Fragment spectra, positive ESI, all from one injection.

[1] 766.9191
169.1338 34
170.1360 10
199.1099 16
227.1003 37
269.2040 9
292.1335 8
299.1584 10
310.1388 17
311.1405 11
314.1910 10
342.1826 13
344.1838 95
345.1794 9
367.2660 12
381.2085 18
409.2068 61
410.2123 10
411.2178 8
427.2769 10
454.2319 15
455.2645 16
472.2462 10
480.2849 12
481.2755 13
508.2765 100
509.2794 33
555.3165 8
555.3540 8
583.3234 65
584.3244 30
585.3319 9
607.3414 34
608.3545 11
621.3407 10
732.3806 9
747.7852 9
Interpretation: No confident match or formula. Retention 3.8 min.

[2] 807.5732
177.0986 4
219.0901 5
225.0824 5
227.7867 3
292.9742 3
326.9589 3
354.9157 3
359.9538 4
373.0042 3
400.9059 5
415.0773 4
415.2834 100
416.0727 4
416.2894 37
417.2897 3
431.2524 5
433.2893 15 C33H37+
434.2916 19
442.8648 4
479.2366 4
501.1114 3
505.2368 5
517.2225 3
531.2281 5
533.0148 4
542.8369 5
543.2375 5
590.9974 4
597.8054 3
608.9688 3
643.1949 3
649.1668 4
676.8941 3
697.1544 4
742.8768 4
765.2786 5
Interpretation: The ion is C48H80NaO8+. Confidence 0.98. Retention 5.9 min.

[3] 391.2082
84.0441 5 C4H6NO+
84.0812 5 C5H10N+
86.0610 3
86.0962 9 C5H12N+
110.0711 8
116.0717 10
120.0810 5 C8H10N+
127.0888 2
129.1025 3
143.1202 2
150.0919 4 C9H12NO+
164.1080 14
170.1192 2
184.0990 2
189.0881 5
194.1192 5
198.1131 3
210.1131 3
212.1298 15 C14H16N2+•
213.1332 4
214.1414 2
216.1245 3
229.1546 5 C11H21N2O3+
230.1401 100 C14H18N2O+•
231.1431 13
242.1035 6 C11H16NO5+
248.1504 7 C11H22NO5+
260.1140 3
307.1658 30 C16H23N2O4+ (loss of CH8O4)
308.1709 5
309.1820 8 C16H25N2O4+ (loss of CH6O4)
337.1777 4 C17H25N2O5+ (loss of 3 H2O)
355.1869 27 C17H27N2O6+ (loss of 2 H2O)
356.1894 5
357.1990 3
373.1989 7 C17H29N2O7+ (loss of H2O)
Interpretation: Ion C17H31N2O8+, likely [M+H]+ of C17H30N2O8; structure open. Class: Carboxylic acids and derivatives. Confidence 0.92. Retention 2.3 min.
Chance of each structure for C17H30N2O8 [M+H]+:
  0.17 CC(C)CC(NCC(=O)C(O)C(O)C(O)CO)C(=O)N1CCCC1C(=O)O (in silico)
  0.03 CCC(C)C(NCC(=O)C(O)C(O)C(O)CO)C(=O)N1CCCC1C(=O)O (in silico)
  0.80 something else

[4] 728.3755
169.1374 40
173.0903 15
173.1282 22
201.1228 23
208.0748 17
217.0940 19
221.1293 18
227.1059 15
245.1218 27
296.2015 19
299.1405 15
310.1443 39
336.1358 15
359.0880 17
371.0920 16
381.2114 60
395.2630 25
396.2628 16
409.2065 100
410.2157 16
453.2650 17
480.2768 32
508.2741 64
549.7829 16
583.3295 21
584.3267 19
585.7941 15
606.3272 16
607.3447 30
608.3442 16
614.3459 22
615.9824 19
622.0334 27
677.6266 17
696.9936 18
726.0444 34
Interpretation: Unassigned. Retention 3.6 min.

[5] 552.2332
81.0341 5 C5H5O+
84.0802 6 C5H10N+
86.0968 7 C5H12N+
101.0714 9 C4H9N2O+
110.0729 11
129.1035 9
130.0481 4
136.0759 50 C8H10NO+
137.0788 6
147.0770 9 C5H11N2O3+
155.0800 6
159.0784 14 C9H9N3+•
169.0989 6
169.1330 5 C9H17N2O+
171.0751 5
187.0702 11
189.0883 6
190.0908 4
195.0883 5 C8H11N4O2+
203.1032 100 C8H15N2O4+
204.1080 14
205.1021 4 C16H13+
215.1442 7 C15H19O+
216.0867 5
230.1366 7
244.1306 4
255.1165 11 C20H15+
258.1165 5
265.1181 5 C13H17N2O4+
296.1387 6 C17H18N3O2+
303.1414 6 C9H23N2O9+
306.1187 6
358.1682 5
416.2255 4
454.1818 4 C20H28N3O9+ (loss of C4H6N2O)
546.6531 5
Interpretation: Ion C24H34N5O10+, likely [M+H]+ of C24H33N5O10; structure open. Class: Polypeptides. Confidence 0.91. Retention 2.2 min.
Chance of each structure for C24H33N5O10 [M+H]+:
  0.07 CC(NC(=O)C(N)CC(=O)O)C(=O)NC(Cc1ccc(O)cc1)C(=O)N1CCCC1C(=O)NC(CO)C(=O)O
  0.03 NCC(=O)NC(CCC(=O)O)C(=O)NC(Cc1ccc(O)cc1)C(=O)N1CCCC1C(=O)NC(CO)C(=O)O (in silico)
  0.90 something else

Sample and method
Source: Prevotella timonensis
MS platform: maXis
Run details: extract: methanol; strain: Prevotella timonensis CRIS 5C_B1; time: 72 h anaerobic incubation; method: polar C18 reverse phase, positive ESI, maXis Q-ToF; material: bacterial culture; medium: reinforced clostridial medium with bile salts
Title: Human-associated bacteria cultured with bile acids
